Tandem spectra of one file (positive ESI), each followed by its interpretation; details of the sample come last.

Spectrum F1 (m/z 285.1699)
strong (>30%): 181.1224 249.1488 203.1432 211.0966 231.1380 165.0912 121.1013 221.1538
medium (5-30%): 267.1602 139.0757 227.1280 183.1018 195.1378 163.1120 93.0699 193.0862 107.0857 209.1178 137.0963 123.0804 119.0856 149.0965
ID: Ion formula C15H25O5+; adduct and structure open. Observed at 5.7 min.

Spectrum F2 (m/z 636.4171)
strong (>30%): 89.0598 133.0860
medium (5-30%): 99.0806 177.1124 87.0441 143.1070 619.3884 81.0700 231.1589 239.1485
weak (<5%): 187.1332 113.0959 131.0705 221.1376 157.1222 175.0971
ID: Ion C28H62NO14+, likely [M+NH4]+ of C28H58O14; structure open. Observed at 5.7 min.

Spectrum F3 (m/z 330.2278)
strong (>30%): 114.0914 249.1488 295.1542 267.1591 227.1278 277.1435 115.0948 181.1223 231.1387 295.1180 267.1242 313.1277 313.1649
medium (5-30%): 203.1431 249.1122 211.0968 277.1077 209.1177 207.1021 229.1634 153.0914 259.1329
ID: Ion formula C17H32NO5+; adduct and structure open. Observed at 5.7 min.

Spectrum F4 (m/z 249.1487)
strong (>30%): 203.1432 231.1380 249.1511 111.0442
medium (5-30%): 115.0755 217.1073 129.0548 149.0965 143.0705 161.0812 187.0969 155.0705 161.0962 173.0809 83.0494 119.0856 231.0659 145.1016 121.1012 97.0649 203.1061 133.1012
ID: Ion formula C15H21O3+; adduct and structure open. Observed at 5.7 min.

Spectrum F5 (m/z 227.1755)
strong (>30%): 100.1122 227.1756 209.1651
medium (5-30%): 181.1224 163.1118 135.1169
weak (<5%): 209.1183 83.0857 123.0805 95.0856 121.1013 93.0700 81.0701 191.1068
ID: Assigned ions: 209.1651 C12H21N2O+, 181.1224 C11H17O2+, 163.1118 C11H15O+, 135.1169 C10H15+, 100.1122 C6H14N+, 83.0857 C6H11+. Ion formula C12H23N2O2+; adduct and structure open. Observed at 5.7 min.

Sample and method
Source given for the study: environmental samples
Acquired on: Q Exactive
Study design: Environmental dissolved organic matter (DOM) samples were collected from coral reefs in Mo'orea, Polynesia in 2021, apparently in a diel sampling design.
Run details: material: reef water dissolved organic matter; setting: coral reef
Dataset: Moorea2021 Diel PearlJam Recharge
MassIVE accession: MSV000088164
